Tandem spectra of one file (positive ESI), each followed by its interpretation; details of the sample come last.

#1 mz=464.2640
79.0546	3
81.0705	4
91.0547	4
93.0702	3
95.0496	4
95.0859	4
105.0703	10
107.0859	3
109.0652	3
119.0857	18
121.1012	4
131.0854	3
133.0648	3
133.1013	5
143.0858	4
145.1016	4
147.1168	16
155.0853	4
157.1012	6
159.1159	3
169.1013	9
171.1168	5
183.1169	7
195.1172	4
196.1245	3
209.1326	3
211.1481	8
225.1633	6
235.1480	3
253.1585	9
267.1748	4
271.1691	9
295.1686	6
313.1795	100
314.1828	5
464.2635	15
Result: C25H38NO7+; most likely C25H34O7 as [M+NH4]+. No structure assigned. CE 27.5.
Assigned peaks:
  464.2635 precursor
  313.1795 C20H25O3+ (loss of C5H13NO4)
  271.1691 C18H23O2+ (loss of C7H15NO5)
  253.1585 C18H21O+
  225.1633 C17H21+
  211.1481 C16H19+
  195.1172 C15H15+
  183.1169 C14H15+
  171.1168 C13H15+
  169.1013 C13H13+
  157.1012 C12H13+
  155.0853 C12H11+
  147.1168 C11H15+
  143.0858 C11H11+
  133.1013 C10H13+
  121.1012 C9H13+
  119.0857 C9H11+
  105.0703 C8H9+
  91.0547 C7H7+
  81.0705 C6H9+

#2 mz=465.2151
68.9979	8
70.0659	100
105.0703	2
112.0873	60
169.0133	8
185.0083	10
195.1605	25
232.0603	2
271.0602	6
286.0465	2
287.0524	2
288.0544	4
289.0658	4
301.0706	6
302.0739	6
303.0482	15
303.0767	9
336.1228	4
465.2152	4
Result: Unknown. CE 27.5.

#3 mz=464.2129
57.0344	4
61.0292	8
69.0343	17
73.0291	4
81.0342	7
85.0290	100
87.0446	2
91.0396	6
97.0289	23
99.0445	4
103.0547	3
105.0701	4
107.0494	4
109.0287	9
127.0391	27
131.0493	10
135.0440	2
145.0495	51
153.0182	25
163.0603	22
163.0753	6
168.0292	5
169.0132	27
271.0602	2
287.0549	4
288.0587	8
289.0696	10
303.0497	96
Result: C20H34NO11+; most likely C20H30O11 as [M+NH4]+. No structure assigned. Likely class: Organooxygen compounds. CE 27.5.
Assigned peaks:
  169.0132 C7H5O5+
  168.0292 C7H6NO4+
  163.0753 C10H11O2+
  163.0603 C6H11O5+
  153.0182 C7H5O4+
  145.0495 C6H9O4+
  131.0493 C9H7O+
  127.0391 C6H7O3+
  109.0287 C6H5O2+
  99.0445 C5H7O2+
  97.0289 C5H5O2+
  91.0396 C3H7O3+
  85.0290 C4H5O2+
  81.0342 C5H5O+
  73.0291 C3H5O2+
  69.0343 C4H5O+
  61.0292 C2H5O2+

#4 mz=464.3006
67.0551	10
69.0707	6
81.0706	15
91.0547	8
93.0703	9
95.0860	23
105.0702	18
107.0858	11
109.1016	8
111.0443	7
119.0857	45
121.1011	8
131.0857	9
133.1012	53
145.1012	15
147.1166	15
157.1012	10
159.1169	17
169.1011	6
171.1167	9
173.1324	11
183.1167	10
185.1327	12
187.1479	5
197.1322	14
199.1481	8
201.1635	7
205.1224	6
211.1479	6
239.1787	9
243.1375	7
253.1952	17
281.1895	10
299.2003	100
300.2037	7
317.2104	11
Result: C26H42NO6+; most likely C26H38O6 as [M+NH4]+. No structure assigned. Likely class: Prenol lipids. CE 27.5.
Assigned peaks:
  299.2003 C20H27O2+ (loss of C6H15NO4)
  253.1952 C19H25+
  243.1375 C16H19O2+
  211.1479 C16H19+
  205.1224 C13H17O2+
  201.1635 C15H21+
  199.1481 C15H19+
  197.1322 C15H17+
  187.1479 C14H19+
  185.1327 C14H17+
  183.1167 C14H15+
  173.1324 C13H17+
  171.1167 C13H15+
  169.1011 C13H13+
  159.1169 C12H15+
  157.1012 C12H13+
  147.1166 C11H15+
  145.1012 C11H13+
  133.1012 C10H13+
  131.0857 C10H11+
  121.1011 C9H13+
  119.0857 C9H11+
  111.0443 C6H7O2+
  109.1016 C8H13+
  107.0858 C8H11+
  105.0702 C8H9+
  95.0860 C7H11+
  93.0703 C7H9+
  91.0547 C7H7+
  81.0706 C6H9+
  69.0707 C5H9+
  67.0551 C5H7+

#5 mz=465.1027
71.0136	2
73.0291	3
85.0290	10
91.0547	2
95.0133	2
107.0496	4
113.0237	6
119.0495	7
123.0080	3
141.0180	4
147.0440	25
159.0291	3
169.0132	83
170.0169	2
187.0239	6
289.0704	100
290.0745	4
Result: Composition C21H21O12+; not identified further. Likely class: Flavonoids. CE 27.5.
Assigned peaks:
  289.0704 C15H13O6+ (loss of C6H8O6)
  187.0239 C7H7O6+
  169.0132 C7H5O5+
  147.0440 C9H7O2+
  141.0180 C6H5O4+
  119.0495 C8H7O+
  113.0237 C5H5O3+
  85.0290 C4H5O2+

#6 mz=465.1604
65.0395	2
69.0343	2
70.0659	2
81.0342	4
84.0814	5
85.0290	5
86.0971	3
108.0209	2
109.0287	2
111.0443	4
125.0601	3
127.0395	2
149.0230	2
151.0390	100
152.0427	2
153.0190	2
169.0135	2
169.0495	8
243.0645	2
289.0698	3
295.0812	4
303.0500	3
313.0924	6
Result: C19H29O13+; most likely C19H28O13 as [M+H]+. No structure assigned. CE 27.5.
Assigned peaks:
  313.0924 C14H17O8+ (loss of C5H12O5)
  169.0495 C8H9O4+
  151.0390 C8H7O3+
  111.0443 C6H7O2+
  85.0290 C4H5O2+

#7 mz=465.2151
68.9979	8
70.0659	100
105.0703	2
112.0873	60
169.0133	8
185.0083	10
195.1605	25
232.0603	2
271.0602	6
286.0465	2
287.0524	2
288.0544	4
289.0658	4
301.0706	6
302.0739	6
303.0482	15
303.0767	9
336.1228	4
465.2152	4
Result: No annotation. CE 27.5.

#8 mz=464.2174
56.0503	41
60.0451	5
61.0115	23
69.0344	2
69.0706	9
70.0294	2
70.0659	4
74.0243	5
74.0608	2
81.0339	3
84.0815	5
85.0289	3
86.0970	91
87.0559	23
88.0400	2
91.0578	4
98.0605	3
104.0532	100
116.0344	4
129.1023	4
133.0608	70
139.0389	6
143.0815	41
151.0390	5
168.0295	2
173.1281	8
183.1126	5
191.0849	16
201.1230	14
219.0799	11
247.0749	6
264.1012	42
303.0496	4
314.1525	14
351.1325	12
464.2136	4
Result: C18H34N5O7S+; most likely C18H33N5O7S as [M+H]+. No structure assigned. Likely class: Polypeptides. CE 27.5.
Structure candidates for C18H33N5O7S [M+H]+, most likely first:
  CCC(C)C(N)C(=O)NC(CO)C(=O)NC(CCSC)C(=O)NC(CC(N)=O)C(=O)O (in silico) (0.13)
  other (0.87)
Assigned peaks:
  464.2136 precursor
  351.1325 C12H23N4O6S+ (loss of C6H11NO)
  264.1012 C9H18N3O4S+
  201.1230 C9H17N2O3+
  183.1126 C9H15N2O2+
  173.1281 C8H17N2O2+
  151.0390 C8H7O3+
  143.0815 C6H11N2O2+
  139.0389 C7H7O3+
  133.0608 C4H9N2O3+
  104.0532 C4H10NS+
  87.0559 C3H7N2O+
  86.0970 C5H12N+
  84.0815 C5H10N+
  74.0243 C2H4NO2+
  69.0706 C5H9+
  61.0115 C2H5S+
  60.0451 C2H6NO+
  56.0503 C3H6N+

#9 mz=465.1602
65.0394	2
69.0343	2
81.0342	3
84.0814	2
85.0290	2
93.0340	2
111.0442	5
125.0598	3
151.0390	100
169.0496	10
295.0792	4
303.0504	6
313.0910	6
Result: C19H29O13+; most likely C19H28O13 as [M+H]+. No structure assigned. CE 27.5.
Assigned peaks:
  169.0496 C8H9O4+
  151.0390 C8H7O3+
  111.0442 C6H7O2+

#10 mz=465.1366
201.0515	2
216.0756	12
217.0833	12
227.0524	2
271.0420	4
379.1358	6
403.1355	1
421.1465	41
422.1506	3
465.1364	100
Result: C20H26NaO11+; most likely C20H26O11 as [M+Na]+. No structure assigned. CE 27.5.
Structure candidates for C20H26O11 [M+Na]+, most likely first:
  CC=Cc1cc(OC)c(OC2OC(COC(=O)CC(=O)O)C(O)C(O)C2O)c(OC)c1 (in silico) (0.18)
  other (0.82)
Assigned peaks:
  465.1364 precursor
  421.1465 C19H26NaO9+ (loss of CO2)
  379.1358 C17H24NaO8+ (loss of C3H2O3)
  271.0420 C9H12NaO8+ (loss of C11H14O3)
  227.0524 C8H12NaO6+
  217.0833 C11H14NaO3+
  216.0756 C11H13NaO3+•

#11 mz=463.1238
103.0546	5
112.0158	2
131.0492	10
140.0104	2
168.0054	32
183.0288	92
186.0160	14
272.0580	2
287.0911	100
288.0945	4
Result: Composition C22H23O11+; not identified further. Likely class: Flavonoids. CE 27.5.
Assigned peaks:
  287.0911 C16H15O5+ (loss of C6H8O6)
  186.0160 C7H6O6+•
  183.0288 C8H7O5+
  168.0054 C7H4O5+•
  131.0492 C9H7O+
  103.0546 C8H7+

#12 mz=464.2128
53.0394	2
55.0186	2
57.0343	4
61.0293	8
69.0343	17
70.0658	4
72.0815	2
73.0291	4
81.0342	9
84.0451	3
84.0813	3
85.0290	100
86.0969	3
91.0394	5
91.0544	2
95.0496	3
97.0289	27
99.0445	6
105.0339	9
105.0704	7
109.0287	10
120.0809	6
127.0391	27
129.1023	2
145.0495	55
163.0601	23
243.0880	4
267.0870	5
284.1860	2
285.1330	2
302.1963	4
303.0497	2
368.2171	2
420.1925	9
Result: C20H34NO11+; most likely C20H30O11 as [M+NH4]+. No structure assigned. CE 27.5.
Structure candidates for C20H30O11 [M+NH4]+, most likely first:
  OCC1OC(OCC2OC(OCCc3ccccc3)C(O)C(O)C2O)C(O)C(O)C1O (0.13)
  Phenethyl sophoroside, OCC1OC(OC2C(OCCc3ccccc3)OC(CO)C(O)C2O)C(O)C(O)C1O (0.07)
  other (0.80)
Assigned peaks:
  302.1963 C15H28NO5+ (loss of C5H6O6)
  163.0601 C6H11O5+
  145.0495 C6H9O4+
  127.0391 C6H7O3+
  109.0287 C6H5O2+
  105.0704 C8H9+
  105.0339 C7H5O+
  99.0445 C5H7O2+
  97.0289 C5H5O2+
  91.0394 C3H7O3+
  85.0290 C4H5O2+
  81.0342 C5H5O+
  73.0291 C3H5O2+
  69.0343 C4H5O+
  61.0293 C2H5O2+

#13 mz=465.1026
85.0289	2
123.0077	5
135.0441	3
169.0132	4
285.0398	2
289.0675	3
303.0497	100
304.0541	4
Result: Composition C21H21O12+; not identified further. Likely class: Flavonoids. CE 27.5.
Assigned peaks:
  303.0497 C15H11O7+ (loss of C6H10O5)

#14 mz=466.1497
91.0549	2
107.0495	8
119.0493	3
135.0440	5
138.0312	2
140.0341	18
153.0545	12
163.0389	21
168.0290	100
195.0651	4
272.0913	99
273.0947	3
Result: Precursor ion composition C25H24NO8+; no structure assigned. CE 27.5.
Assigned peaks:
  272.0913 C15H14NO4+ (loss of C10H10O4)
  195.0651 C10H11O4+
  168.0290 C7H6NO4+
  163.0389 C9H7O3+
  153.0545 C8H9O3+
  140.0341 C6H6NO3+
  135.0440 C8H7O2+
  107.0495 C7H7O+

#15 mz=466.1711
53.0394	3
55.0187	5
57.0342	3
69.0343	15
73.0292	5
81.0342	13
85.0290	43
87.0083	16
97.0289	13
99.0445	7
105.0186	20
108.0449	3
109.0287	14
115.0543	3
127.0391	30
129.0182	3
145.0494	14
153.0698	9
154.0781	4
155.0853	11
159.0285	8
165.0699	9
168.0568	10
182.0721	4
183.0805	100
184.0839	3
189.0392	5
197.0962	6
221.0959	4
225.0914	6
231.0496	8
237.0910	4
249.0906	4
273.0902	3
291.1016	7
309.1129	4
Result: C22H28NO10+; most likely C22H24O10 as [M+NH4]+. No structure assigned. CE 27.5.
Structure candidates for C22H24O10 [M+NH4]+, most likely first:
  O=C(O)CC(=O)OCC1OC(OCc2cccc(Oc3ccccc3)c2)C(O)C(O)C1O (in silico) (0.12)
  other (0.88)
Assigned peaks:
  291.1016 C19H15O3+ (loss of C3H13NO7)
  237.0910 C16H13O2+
  231.0496 C9H11O7+
  225.0914 C15H13O2+
  221.0959 C16H13O+
  197.0962 C14H13O+
  189.0392 C7H9O6+
  183.0805 C13H11O+
  168.0568 C12H8O+•
  165.0699 C13H9+
  159.0285 C6H7O5+
  155.0853 C12H11+
  153.0698 C12H9+
  145.0494 C6H9O4+
  127.0391 C6H7O3+
  109.0287 C6H5O2+
  105.0186 C3H5O4+
  99.0445 C5H7O2+
  97.0289 C5H5O2+
  87.0083 C3H3O3+
  85.0290 C4H5O2+
  81.0342 C5H5O+
  73.0292 C3H5O2+
  69.0343 C4H5O+
  55.0187 C3H3O+

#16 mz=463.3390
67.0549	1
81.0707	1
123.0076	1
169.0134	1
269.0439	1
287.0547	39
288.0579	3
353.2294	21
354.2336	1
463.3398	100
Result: Not annotated. CE 27.5.

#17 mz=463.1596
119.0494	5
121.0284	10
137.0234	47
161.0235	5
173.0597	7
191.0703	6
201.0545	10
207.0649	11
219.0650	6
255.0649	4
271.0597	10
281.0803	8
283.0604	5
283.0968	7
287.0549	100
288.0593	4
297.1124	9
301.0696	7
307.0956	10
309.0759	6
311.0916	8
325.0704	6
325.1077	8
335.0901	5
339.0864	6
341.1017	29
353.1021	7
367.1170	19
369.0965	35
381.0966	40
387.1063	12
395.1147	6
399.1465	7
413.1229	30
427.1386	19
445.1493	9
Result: The ion is best explained as C23H27O10+. CE 27.5.
Assigned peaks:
  445.1493 C23H25O9+ (loss of H2O)
  427.1386 C23H23O8+ (loss of 2 H2O)
  413.1229 C22H21O8+ (loss of CH6O2)
  381.0966 C21H17O7+ (loss of C2H10O3)
  369.0965 C20H17O7+ (loss of C3H10O3)
  367.1170 C21H19O6+ (loss of C2H8O4)
  353.1021 C20H17O6+ (loss of C3H10O4)
  341.1017 C19H17O6+ (loss of C4H10O4)
  325.1077 C19H17O5+ (loss of C4H10O5)
  311.0916 C18H15O5+ (loss of C5H12O5)
  297.1124 C18H17O4+ (loss of C5H10O6)
  287.0549 C15H11O6+ (loss of C8H16O4)
  283.0968 C17H15O4+ (loss of C6H12O6)
  283.0604 C16H11O5+ (loss of C7H16O5)
  281.0803 C17H13O4+ (loss of C6H14O6)
  271.0597 C15H11O5+ (loss of C8H16O5)
  255.0649 C15H11O4+
  219.0650 C12H11O4+
  207.0649 C11H11O4+
  201.0545 C12H9O3+
  191.0703 C11H11O3+
  173.0597 C11H9O2+
  161.0235 C9H5O3+
  137.0234 C7H5O3+
  121.0284 C7H5O2+
  119.0494 C8H7O+

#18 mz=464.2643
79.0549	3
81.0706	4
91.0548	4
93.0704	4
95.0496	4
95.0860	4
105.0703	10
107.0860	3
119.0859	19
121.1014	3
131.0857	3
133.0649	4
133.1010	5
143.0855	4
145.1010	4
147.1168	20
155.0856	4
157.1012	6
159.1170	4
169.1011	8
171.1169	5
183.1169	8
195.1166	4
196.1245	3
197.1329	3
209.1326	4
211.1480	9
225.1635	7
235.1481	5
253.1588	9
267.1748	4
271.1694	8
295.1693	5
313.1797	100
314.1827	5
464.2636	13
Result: C25H38NO7+; most likely C25H34O7 as [M+NH4]+. No structure assigned. CE 27.5.
Assigned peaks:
  464.2636 precursor
  313.1797 C20H25O3+ (loss of C5H13NO4)
  271.1694 C18H23O2+ (loss of C7H15NO5)
  253.1588 C18H21O+
  235.1481 C18H19+
  225.1635 C17H21+
  211.1480 C16H19+
  183.1169 C14H15+
  171.1169 C13H15+
  169.1011 C13H13+
  157.1012 C12H13+
  155.0856 C12H11+
  147.1168 C11H15+
  145.1010 C11H13+
  143.0855 C11H11+
  133.1010 C10H13+
  119.0859 C9H11+
  105.0703 C8H9+
  95.0860 C7H11+
  93.0704 C7H9+

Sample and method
Organism listed for the study: Scutellaria barbata
Instrument: Q Exactive
Data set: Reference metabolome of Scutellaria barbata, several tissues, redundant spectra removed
